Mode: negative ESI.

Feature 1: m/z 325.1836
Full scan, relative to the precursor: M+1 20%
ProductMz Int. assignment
325.1840 100 C18H29O3S- (precursor)
197.0270 24 C9H9O3S-
183.0111 6 C8H7O3S-
198.0346 6 C9H10O3S-•
217.9096 4
217.9368 3
230.0245 2
304.9840 2
184.0183 1
197.0058 1
Best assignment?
Likely formula C18H30O3S ([M-H]-, ion C18H29O3S-). tR 8.6 min. Energy setting: 40.
Structure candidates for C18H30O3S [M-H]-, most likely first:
- 4-dodecan-3-ylbenzenesulfonic acid, CCCCCCCCCC(CC)c1ccc(S(=O)(=O)O)cc1 (28%)
- not listed (72%)

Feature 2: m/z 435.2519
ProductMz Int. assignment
267.2327 100 C17H31O2-
241.2168 25 C15H29O2-
435.2534 22 C21H40O7P- (precursor)
227.2012 18 C14H27O2-
78.9578 7 O3P-
269.2120 6 C16H29O3-
267.1978 5
110.9840 4 CH4O4P-
167.0109 4 C4H8O5P-
Which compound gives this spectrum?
Likely formula C21H41O7P ([M-H]-, ion C21H40O7P-). Likely class: Glycerophospholipids. tR 8.6 min. Energy setting: 40.
Structure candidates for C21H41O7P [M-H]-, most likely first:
- CCCCCCCC=CCCCCCCCC(=O)OCC(O)COP(=O)(O)OC (in silico) (15%)
- not listed (85%)

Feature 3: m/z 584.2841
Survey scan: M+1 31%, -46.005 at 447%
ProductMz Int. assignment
152.9948 100 C3H6O5P-
78.9578 41 O3P-
227.2013 27 C14H27O2-
534.2486 19
552.2581 15
217.8476 14
253.2174 14
254.2208 8
110.9745 6
452.2729 4 C21H43NO7P-
Identity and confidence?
Composition C25H47NO12P-; not identified further. This ion alone may not settle the call. tR 8.6 min. Energy setting: 40.

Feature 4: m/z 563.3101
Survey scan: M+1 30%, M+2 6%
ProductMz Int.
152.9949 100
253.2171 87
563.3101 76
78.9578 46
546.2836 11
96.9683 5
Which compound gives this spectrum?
Not annotated. tR 8.6 min. Energy setting: 40.

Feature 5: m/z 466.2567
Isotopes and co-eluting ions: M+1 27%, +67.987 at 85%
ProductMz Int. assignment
227.2009 100 C14H27O2-
466.2558 34 C21H41NO8P- (precursor)
78.9579 9 O3P-
152.9946 7 C3H6O5P-
59.0127 4 C2H3O2-
Which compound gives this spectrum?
Likely formula C21H42NO8P ([M-H]-, ion C21H41NO8P-). tR 8.6 min. Energy setting: 40.

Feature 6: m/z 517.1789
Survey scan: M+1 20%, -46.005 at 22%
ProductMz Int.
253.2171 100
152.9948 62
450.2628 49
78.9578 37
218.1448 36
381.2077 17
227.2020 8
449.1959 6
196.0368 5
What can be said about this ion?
Unassigned. tR 8.6 min. Energy setting: 40.

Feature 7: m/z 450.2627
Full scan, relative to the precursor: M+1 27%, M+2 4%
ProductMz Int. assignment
253.2172 100 C16H29O2-
450.2625 29 C21H41NO7P- (precursor)
78.9578 10 O3P-
196.0373 6 C5H11NO5P-
Annotation?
LPE 16:1, C21H42NO7P, [M-H]-; lysophosphatidylethanolamine by its class-specific fragments. May be an in-source fragment of scan 6. tR 8.6 min. Energy setting: 40.

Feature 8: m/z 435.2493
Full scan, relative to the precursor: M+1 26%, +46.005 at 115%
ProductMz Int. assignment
267.2327 100 C17H31O2-
435.2522 25 C21H40O7P- (precursor)
241.2176 8
227.2014 7 C14H27O2-
78.9577 7 O3P-
217.8492 6
217.8223 5
167.0104 5 C4H8O5P-
267.1982 5
110.9834 5
Best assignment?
Likely formula C21H41O7P ([M-H]-, ion C21H40O7P-). tR 8.6 min. Energy setting: 40.
Structure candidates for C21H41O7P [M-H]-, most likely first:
- CCCCCCCC=CCCCCCCCC(=O)OCC(O)COP(=O)(O)OC (in silico) (15%)
- not listed (85%)

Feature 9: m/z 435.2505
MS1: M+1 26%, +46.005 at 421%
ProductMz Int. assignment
267.2326 100 C17H31O2-
435.2526 26 C21H40O7P- (precursor)
78.9578 6 O3P-
267.1981 5
167.0103 5 C4H8O5P-
110.9840 5 CH4O4P-
What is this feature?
[M-H]- of LPA 18:1, C21H41O7P. tR 8.7 min. Energy setting: 40.

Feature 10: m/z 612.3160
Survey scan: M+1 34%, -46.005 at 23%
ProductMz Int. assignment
253.2168 100 C16H29O2-
152.9948 77 C3H6O5P-
78.9578 63 O3P-
217.7767 48
450.2609 40 C21H41NO7P-
227.2006 21 C14H27O2-
217.7499 21
196.0368 8 C5H11NO5P-
588.7112 6
540.4529 5
Annotation?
Composition C27H51NO12P-; not identified further. tR 8.7 min. Energy setting: 40.

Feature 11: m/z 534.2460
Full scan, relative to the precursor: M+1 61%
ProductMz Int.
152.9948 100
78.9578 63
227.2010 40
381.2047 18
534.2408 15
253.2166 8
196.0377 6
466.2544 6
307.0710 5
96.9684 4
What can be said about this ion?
Not annotated. tR 8.7 min. Energy setting: 40.

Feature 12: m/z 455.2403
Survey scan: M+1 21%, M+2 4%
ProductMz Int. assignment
227.2012 100 C14H27O2-
455.2413 50 C20H40O9P- (precursor)
152.9947 19 C3H6O5P-
78.9578 10 O3P-
423.2160 7
228.2047 4
What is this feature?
Level 3: LPG 14:0 | C20H41O9P | [M-H]-. tR 8.7 min. Energy setting: 40.

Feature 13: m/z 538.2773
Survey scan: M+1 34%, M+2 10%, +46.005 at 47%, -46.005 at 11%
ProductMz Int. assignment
152.9948 100 C3H6O5P-
227.2010 61 C14H27O2-
538.2800 48 C24H45NO10P- (precursor)
78.9578 43 O3P-
381.2043 11 C17H34O7P-
228.2049 9
424.2474 7
217.8706 7
96.9684 5 H2O4P-
292.0584 5
Identity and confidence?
Composition C24H45NO10P-; not identified further. Likely class: Glycerophospholipids. tR 8.7 min. Energy setting: 40.

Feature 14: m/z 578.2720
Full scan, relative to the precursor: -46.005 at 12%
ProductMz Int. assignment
152.9948 100 C3H6O5P-
78.9578 46 O3P-
381.2045 19
253.2170 18 C16H29O2-
578.2734 17 C26H45NO11P- (precursor)
96.9683 6 H2O4P-
450.2626 5
218.0183 4
254.2203 4
Identity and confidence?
Composition C26H45NO11P-; not identified further. tR 8.7 min. Energy setting: 40.

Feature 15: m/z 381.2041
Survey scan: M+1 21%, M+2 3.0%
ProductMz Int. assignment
152.9950 100 C3H6O5P-
78.9579 45 O3P-
381.2043 21 C17H34O7P- (precursor)
96.9683 5 H2O4P-
What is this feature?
[M-H]- of LPA 14:0, C17H35O7P. tR 8.7 min. Energy setting: 40.

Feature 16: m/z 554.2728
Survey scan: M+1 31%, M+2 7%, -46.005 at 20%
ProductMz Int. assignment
152.9948 100 C3H6O5P-
78.9578 55 O3P-
381.2043 44 C17H34O7P-
227.2011 28 C14H27O2-
554.2733 20 C24H45NO11P- (precursor)
129.0181 18 C5H5O4-
424.2466 14 C19H39NO7P-
96.9684 6 H2O4P-
85.0282 6 C4H5O2-
218.1607 5
Annotation?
Composition C24H45NO11P-; not identified further. Likely class: Glycerophospholipids. tR 8.7 min. Energy setting: 40.

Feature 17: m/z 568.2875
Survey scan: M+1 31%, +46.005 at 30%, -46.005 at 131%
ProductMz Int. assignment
152.9948 100 C3H6O5P-
227.2010 43 C14H27O2-
536.2628 43 C24H43NO10P- (loss of CH4O)
78.9577 42 O3P-
424.2450 12 C19H39NO7P-
253.2166 6 C16H29O2-
568.2888 6 C25H47NO11P- (precursor)
96.9684 5 H2O4P-
381.2042 4 C17H34O7P-
550.2418 4
Identity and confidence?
Composition C25H47NO11P-; not identified further. tR 8.7 min. Energy setting: 40.

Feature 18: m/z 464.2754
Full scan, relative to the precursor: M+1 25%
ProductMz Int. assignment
253.2169 100 C16H29O2-
267.2326 83 C17H31O2-
464.2806 67 C22H43NO7P- (precursor)
78.9578 29 O3P-
152.9947 21 C3H6O5P-
296.2672 20
227.2011 14 C14H27O2-
210.0524 7 C6H13NO5P-
228.2052 6
254.2191 5
Annotation?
lysophosphatidylethanolamine; LPE 17:1; C22H44NO7P; [M-H]-. tR 8.7 min. Energy setting: 40.

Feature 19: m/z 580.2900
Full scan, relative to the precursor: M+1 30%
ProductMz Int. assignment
152.9949 100 C3H6O5P-
78.9578 51 O3P-
407.2201 21 C19H36O7P-
253.2169 16 C16H29O2-
580.2860 13 C26H47NO11P- (precursor)
129.0182 11 C5H5O4-
382.2077 9
450.2618 8 C21H41NO7P-
96.9683 6 H2O4P-
381.2048 5 C24H29O4-
Which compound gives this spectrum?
Likely formula C26H48NO11P ([M-H]-, ion C26H47NO11P-). Likely class: Glycerophospholipids. tR 8.7 min. Energy setting: 40.

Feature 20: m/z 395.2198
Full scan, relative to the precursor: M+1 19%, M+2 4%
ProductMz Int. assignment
227.2015 100 C14H27O2-
395.2196 12 C18H36O7P- (precursor)
Annotation?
Likely formula C18H37O7P ([M-H]-, ion C18H36O7P-). Likely class: Glycerophospholipids. tR 8.7 min. Energy setting: 40.
Structure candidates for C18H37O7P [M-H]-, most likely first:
- CCCCCCCCCCCCCC(=O)OCC(O)COP(=O)(O)OC (in silico) (14%)
- (2-methoxy-3-phosphonooxypropyl) tetradecanoate, CCCCCCCCCCCCCC(=O)OCC(COP(=O)(O)O)OC (5%)
- CCCCCCCCCCCCCC(=O)OC(CO)COP(=O)(O)OC (in silico) (4%)
- not listed (77%)

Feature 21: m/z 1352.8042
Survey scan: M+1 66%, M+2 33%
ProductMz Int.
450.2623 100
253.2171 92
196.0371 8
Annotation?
No confident match or formula. tR 8.7 min. Energy setting: 40.

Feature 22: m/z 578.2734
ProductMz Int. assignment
152.9948 100 C3H6O5P-
253.2170 67 C16H29O2-
78.9578 44 O3P-
381.2049 11 C24H29O4-
560.2625 7 C26H43NO10P- (loss of H2O)
96.9683 6 H2O4P-
450.2615 5 C21H41NO7P-
Best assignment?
Likely formula C26H46NO11P ([M-H]-, ion C26H45NO11P-). Likely class: Glycerophospholipids. tR 8.7 min. Energy setting: 40.

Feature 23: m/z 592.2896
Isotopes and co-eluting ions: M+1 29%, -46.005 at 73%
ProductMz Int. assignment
152.9948 100 C3H6O5P-
78.9578 35 O3P-
560.2627 21 C26H43NO10P- (loss of CH4O)
253.2170 19 C16H29O2-
592.2894 13 C27H47NO11P- (precursor)
407.2199 9
306.0381 6
96.9684 5 H2O4P-
What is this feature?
Composition C27H47NO11P-; not identified further. tR 8.7 min. Energy setting: 40.

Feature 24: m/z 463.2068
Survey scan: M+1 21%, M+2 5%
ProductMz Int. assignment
227.2013 100 C14H27O2-
395.2199 38 C18H36O7P- (loss of CHNaO2)
What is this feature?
Likely formula C18H37O7P ([M-H+HCOONa]-, ion C19H37NaO9P-). This ion alone may not settle the call. tR 8.8 min. Energy setting: 40.

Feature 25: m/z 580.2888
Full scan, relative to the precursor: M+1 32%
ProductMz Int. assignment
152.9949 100 C3H6O5P-
78.9578 58 O3P-
407.2200 37 C19H36O7P-
253.2170 22 C16H29O2-
129.0181 16 C5H5O4-
580.2889 14 C26H47NO11P- (precursor)
450.2626 13 C21H41NO7P-
96.9683 5 H2O4P-
85.0282 5 C4H5O2-
Best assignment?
Likely formula C26H48NO11P ([M-H]-, ion C26H47NO11P-). tR 8.8 min. Energy setting: 40.

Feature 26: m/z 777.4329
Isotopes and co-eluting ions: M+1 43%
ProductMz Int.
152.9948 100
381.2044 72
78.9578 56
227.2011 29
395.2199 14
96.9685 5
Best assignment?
Not annotated. tR 8.8 min. Energy setting: 40.

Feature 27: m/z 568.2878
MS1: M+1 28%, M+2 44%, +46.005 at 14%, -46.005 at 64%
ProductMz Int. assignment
152.9948 100 C3H6O5P-
536.2621 50 C24H43NO10P- (loss of CH4O)
78.9578 49 O3P-
227.2011 48 C14H27O2-
424.2468 16 C19H39NO7P-
218.1093 14
253.2171 10 C16H29O2-
568.2901 4 C25H47NO11P- (precursor)
96.9685 4 H2O4P-
381.2076 4
Identity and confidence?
Composition C25H47NO11P-; not identified further. Likely class: Glycerophospholipids. tR 8.8 min. Energy setting: 40.

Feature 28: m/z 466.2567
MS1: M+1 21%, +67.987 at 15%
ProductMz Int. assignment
227.2012 100 C14H27O2-
466.2574 53 C21H41NO8P- (precursor)
152.9947 18 C3H6O5P-
78.9578 15 O3P-
218.0765 6
228.2045 4
What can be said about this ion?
Likely formula C21H42NO8P ([M-H]-, ion C21H41NO8P-). Likely class: Glycerophospholipids. tR 8.8 min. Energy setting: 40.

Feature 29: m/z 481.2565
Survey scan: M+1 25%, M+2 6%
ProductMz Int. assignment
253.2171 100 C16H29O2-
481.2568 40 C22H42O9P- (precursor)
152.9948 12 C3H6O5P-
78.9579 6 O3P-
Annotation?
[M-H]- of LPG 16:1, C22H43O9P (rule-based lipid annotation). tR 8.8 min. Energy setting: 40.

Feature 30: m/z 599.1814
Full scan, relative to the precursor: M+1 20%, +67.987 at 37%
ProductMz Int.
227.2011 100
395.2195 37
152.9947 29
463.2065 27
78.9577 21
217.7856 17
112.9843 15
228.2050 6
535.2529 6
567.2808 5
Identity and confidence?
No confident match or formula. tR 8.8 min. Energy setting: 40.

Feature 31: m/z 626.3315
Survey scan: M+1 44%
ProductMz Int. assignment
267.2328 100 C17H31O2-
626.3313 40 C28H53NO12P- (precursor)
152.9947 34 C3H6O5P-
464.2775 28 C22H43NO7P-
78.9578 20 O3P-
196.0373 9 C5H11NO5P-
268.0580 6 C8H15NO7P-
121.9999 6 C2H5NO3P-
What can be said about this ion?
Likely formula C28H54NO12P ([M-H]-, ion C28H53NO12P-). tR 8.8 min. Energy setting: 40.

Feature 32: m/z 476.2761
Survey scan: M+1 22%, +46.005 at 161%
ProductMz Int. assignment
279.2328 100 C18H31O2-
476.2783 19 C23H43NO7P- (precursor)
78.9578 7 O3P-
152.9946 5 C3H6O5P-
253.2166 5 C16H29O2-
What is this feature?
lysophosphatidylethanolamine; LPE 18:2; C23H44NO7P; [M-H]-. tR 8.8 min. Energy setting: 40.

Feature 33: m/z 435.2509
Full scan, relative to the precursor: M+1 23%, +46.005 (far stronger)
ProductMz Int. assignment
267.2329 100 C17H31O2-
435.2530 22 C21H40O7P- (precursor)
78.9579 6 O3P-
268.2363 6
110.9839 5 CH4O4P-
167.0109 4 C4H8O5P-
Annotation?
[M-H]- of LPA 18:1, C21H41O7P. tR 8.8 min. Energy setting: 40.

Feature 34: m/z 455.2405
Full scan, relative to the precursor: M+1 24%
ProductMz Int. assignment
227.2012 100 C14H27O2-
455.2411 39 C20H40O9P- (precursor)
152.9948 18 C3H6O5P-
423.2149 16 C19H36O8P- (loss of CH4O)
78.9578 10 O3P-
218.0316 5
Identity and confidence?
Lipid: LPG 14:0 (C20H41O9P, [M-H]-). tR 8.8 min. Energy setting: 40.

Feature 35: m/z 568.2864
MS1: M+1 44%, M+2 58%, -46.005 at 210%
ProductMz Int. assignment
152.9947 100 C3H6O5P-
78.9577 58 O3P-
253.2173 51 C16H29O2-
227.2005 43 C14H27O2-
536.2612 40 C24H43NO10P- (loss of CH4O)
217.9151 26
424.2469 14 C19H39NO7P-
219.1286 10
395.2214 8
254.2205 8
What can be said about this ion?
Composition C25H47NO11P-; not identified further. tR 8.8 min. Energy setting: 40.

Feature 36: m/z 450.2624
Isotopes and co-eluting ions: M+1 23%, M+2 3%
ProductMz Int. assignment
253.2170 100 C16H29O2-
450.2621 39 C21H41NO7P- (precursor)
78.9577 14 O3P-
196.0369 8 C5H11NO5P-
140.0105 4 C2H7NO4P-
What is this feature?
lysophosphatidylethanolamine; LPE 16:1; C21H42NO7P; [M-H]-. tR 8.8 min. Energy setting: 40.

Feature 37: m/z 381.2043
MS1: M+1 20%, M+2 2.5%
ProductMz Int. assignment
152.9949 100 C3H6O5P-
78.9579 60 O3P-
381.2046 26 C17H34O7P- (precursor)
96.9684 5 H2O4P-
Identity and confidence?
[M-H]- of LPA 14:0, C17H35O7P. tR 8.9 min. Energy setting: 40.

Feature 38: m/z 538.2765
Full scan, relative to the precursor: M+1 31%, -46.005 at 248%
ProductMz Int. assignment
152.9947 100 C3H6O5P-
227.2012 66 C14H27O2-
538.2790 56 C24H45NO10P- (precursor)
78.9578 55 O3P-
218.0536 17
424.2479 8
381.2051 7
228.2046 7
221.8691 6
218.0908 6
Identity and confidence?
Composition C24H45NO10P-; not identified further. Likely class: Glycerophospholipids. tR 8.9 min. Energy setting: 40.

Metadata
Organism or sample type: Edwardsiella tarda
MS platform: Agilent 6470A
Strain: ATCC 15947
Material: Bacterial cells
Time: 5 h
Treatment: control (no arginine)
Medium: M9 minimal medium
Run details: sample source: Wild-type
Project: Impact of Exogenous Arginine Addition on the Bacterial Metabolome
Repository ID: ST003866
